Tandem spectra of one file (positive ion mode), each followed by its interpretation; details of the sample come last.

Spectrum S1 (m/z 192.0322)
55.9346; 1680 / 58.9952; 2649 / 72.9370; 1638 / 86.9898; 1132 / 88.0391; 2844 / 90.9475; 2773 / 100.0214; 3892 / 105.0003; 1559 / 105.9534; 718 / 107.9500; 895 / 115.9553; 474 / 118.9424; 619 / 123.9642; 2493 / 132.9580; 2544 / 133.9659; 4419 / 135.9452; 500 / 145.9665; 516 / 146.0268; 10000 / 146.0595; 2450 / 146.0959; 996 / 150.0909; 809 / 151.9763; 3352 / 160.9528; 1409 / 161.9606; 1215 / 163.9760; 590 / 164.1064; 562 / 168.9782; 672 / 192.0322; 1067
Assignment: Likely formula C6H9NO4S ([M+H]+, ion C6H10NO4S+). Elutes at 89 s.
Structure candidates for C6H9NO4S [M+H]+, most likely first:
2-methyl-1,3-thiazolidine-2,4-dicarboxylic acid, CC1(C(=O)O)NC(C(=O)O)CS1: 0.46
2-(carboxymethyl)-1,3-thiazolidine-4-carboxylic acid, O=C(O)CC1NC(C(=O)O)CS1: 0.09
thiomorpholine-3,5-dicarboxylic acid, O=C(O)C1CSCC(C(=O)O)N1: 0.06
2-methyl-1,3-thiazolidine-2,5-dicarboxylic acid, CC1(C(=O)O)NCC(C(=O)O)S1: 0.05
not listed: 0.34
Peaks:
58.9952 C2H3S+
86.9898 C3H3OS+
88.0391 C3H6NO2+
100.0214 C4H6NS+ loss of C2H4O4
105.0003 C3H5O2S+ loss of C3H5NO2
132.9580 C3HO4S+ loss of C3H9N
146.0268 C5H8NO2S+ loss of CH2O2
192.0322 C6H10NO4S+ (precursor)

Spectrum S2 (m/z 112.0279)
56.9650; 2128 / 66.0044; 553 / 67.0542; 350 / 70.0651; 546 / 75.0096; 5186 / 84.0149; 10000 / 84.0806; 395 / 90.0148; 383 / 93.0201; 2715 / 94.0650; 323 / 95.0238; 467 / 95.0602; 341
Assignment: No annotation. Elutes at 106 s.

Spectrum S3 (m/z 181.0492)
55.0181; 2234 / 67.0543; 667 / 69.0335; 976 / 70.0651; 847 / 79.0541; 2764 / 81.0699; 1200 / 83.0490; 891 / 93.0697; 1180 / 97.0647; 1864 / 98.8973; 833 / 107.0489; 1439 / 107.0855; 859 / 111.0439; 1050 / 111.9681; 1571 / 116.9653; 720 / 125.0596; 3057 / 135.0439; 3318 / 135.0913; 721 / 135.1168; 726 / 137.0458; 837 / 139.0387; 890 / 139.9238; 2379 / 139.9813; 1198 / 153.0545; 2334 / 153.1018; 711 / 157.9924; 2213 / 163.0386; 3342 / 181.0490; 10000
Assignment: Formula only (level 4): ion C9H9O4+; adduct uncertain. Elutes at 137 s.
Peaks:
55.0181 C3H3O+
67.0543 C5H7+
69.0335 C4H5O+
79.0541 C6H7+
81.0699 C6H9+ loss of C3O4
83.0490 C5H7O+ loss of C4H2O3
93.0697 C7H9+ loss of C2O4
97.0647 C6H9O+ loss of C3O3
107.0489 C7H7O+ loss of C2H2O3
111.0439 C6H7O2+ loss of C3H2O2
125.0596 C7H9O2+ loss of C2O2
135.0439 C8H7O2+ loss of CH2O2
139.0387 C7H7O3+ loss of C2H2O
153.0545 C8H9O3+ loss of CO
163.0386 C9H7O3+ loss of H2O
181.0490 C9H9O4+ (precursor)

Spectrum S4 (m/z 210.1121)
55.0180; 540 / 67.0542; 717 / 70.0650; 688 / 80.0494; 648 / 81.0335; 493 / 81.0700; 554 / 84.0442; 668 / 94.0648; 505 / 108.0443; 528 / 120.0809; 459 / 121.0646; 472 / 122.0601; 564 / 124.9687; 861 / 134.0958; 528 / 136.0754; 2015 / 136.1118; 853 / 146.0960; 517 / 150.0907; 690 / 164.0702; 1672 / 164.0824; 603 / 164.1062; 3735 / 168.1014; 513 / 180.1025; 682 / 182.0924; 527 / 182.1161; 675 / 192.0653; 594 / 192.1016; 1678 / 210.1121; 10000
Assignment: The ion is C11H16NO3+. Elutes at 150 s.
Peaks:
55.0180 C3H3O+
67.0542 C5H7+
70.0650 C4H8N+
80.0494 C5H6N+
81.0335 C5H5O+
81.0700 C6H9+
84.0442 C4H6NO+
94.0648 C6H8N+
108.0443 C6H6NO+
120.0809 C8H10N+ loss of C3H6O3
121.0646 C8H9O+ loss of C3H7NO2
122.0601 C7H8NO+ loss of C4H8O2
134.0958 C9H12N+ loss of C2H4O3
136.0754 C8H10NO+ loss of C3H6O2
136.1118 C9H14N+ loss of C2H2O3
146.0960 C10H12N+ loss of CH2O2 + H2O
150.0907 C9H12NO+ loss of C2H4O2
164.0702 C9H10NO2+ loss of C2H6O
164.0824 C10H12O2+•
164.1062 C10H14NO+ loss of CH2O2
168.1014 C9H14NO2+ loss of C2H2O
180.1025 C10H14NO2+ loss of CH2O
192.1016 C11H14NO2+ loss of H2O
210.1121 C11H16NO3+ (precursor)

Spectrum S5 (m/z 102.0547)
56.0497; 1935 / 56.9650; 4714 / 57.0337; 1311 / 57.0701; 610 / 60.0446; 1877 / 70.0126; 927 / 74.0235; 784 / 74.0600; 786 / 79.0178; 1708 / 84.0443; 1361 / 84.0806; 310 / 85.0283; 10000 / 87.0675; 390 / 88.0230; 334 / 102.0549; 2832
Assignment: The ion is C4H8NO2+. Possibly formed in the source. Elutes at 153 s.
Peaks:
56.0497 C3H6N+ loss of CH2O2
57.0337 C3H5O+ loss of CH3NO
60.0446 C2H6NO+ loss of C2H2O
74.0235 C2H4NO2+ loss of C2H4
74.0600 C3H8NO+ loss of CO
84.0443 C4H6NO+ loss of H2O
85.0283 C4H5O2+ loss of NH3
102.0549 C4H8NO2+ (precursor)

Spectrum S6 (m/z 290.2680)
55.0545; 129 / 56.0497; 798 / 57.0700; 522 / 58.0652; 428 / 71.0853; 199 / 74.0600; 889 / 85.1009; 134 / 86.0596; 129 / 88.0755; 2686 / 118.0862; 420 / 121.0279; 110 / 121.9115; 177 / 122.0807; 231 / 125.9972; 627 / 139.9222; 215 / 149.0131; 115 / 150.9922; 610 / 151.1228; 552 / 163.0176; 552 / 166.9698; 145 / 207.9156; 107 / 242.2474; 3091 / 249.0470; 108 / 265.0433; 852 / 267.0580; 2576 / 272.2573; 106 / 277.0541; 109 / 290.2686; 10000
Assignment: The ion is C16H36NO3+. Elutes at 163 s.
Structure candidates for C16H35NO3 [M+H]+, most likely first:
N,N-bis(2-hydroxyethyl)dodecan-1-amine oxide, CCCCCCCCCCCC[N+]([O-])(CCO)CCO: 0.52
not listed: 0.48
Peaks:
55.0545 C4H7+
56.0497 C3H6N+
57.0700 C4H9+
58.0652 C3H8N+
71.0853 C5H11+
74.0600 C3H8NO+
85.1009 C6H13+
86.0596 C4H8NO+
88.0755 C4H10NO+
118.0862 C5H12NO2+
122.0807 C4H12NO3+
242.2474 C15H32NO+ loss of CH4O2
290.2686 C16H36NO3+ (precursor)

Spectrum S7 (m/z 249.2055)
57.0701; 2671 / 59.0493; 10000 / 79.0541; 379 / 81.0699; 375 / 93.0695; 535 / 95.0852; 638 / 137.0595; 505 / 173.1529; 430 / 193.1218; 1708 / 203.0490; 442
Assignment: Likely formula C13H28O4 ([M+H]+, ion C13H29O4+). Class: Organooxygen compounds. Elutes at 164 s.
Structure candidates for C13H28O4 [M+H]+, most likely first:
2-[2-(2-butoxypropoxy)propoxy]propan-1-ol, CCCCOC(C)COC(C)COC(C)CO: 0.06
3-[3-(3-butoxypropoxy)propoxy]propan-1-ol, CCCCOCCCOCCCOCCCO: 0.06
not listed: 0.88
Peaks:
57.0701 C4H9+
59.0493 C3H7O+
93.0695 C7H9+
95.0852 C7H11+
173.1529 C10H21O2+ loss of C3H8O2

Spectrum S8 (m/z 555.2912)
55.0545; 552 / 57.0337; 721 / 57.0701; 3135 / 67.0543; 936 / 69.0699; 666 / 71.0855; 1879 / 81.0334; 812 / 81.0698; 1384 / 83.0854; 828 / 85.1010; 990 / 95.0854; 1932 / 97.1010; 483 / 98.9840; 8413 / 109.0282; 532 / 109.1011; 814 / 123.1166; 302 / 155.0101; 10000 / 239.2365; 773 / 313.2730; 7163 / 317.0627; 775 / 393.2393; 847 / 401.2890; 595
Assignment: Lipid LPI 16:0 (C25H49O12P, [M+H-H2O]+); chains and positions are not fixed. Elutes at 169 s.
Peaks:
55.0545 C4H7+
57.0337 C3H5O+
57.0701 C4H9+
67.0543 C5H7+
69.0699 C5H9+
71.0855 C5H11+
81.0334 C5H5O+
81.0698 C6H9+
83.0854 C6H11+
85.1010 C6H13+
95.0854 C7H11+
97.1010 C7H13+
98.9840 H4O4P+
109.0282 C6H5O2+
109.1011 C8H13+
155.0101 C3H8O5P+
239.2365 C16H31O+
313.2730 C19H37O3+
317.0627 C9H18O10P+
393.2393 C19H38O6P+
401.2890 C22H41O6+

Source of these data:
Instrument: Q Exactive
Sample: method: C8 reverse phase, positive ESI, Q Exactive Plus, ddMS2; run type: blank
Title: Mice GIMap Stomach Positive
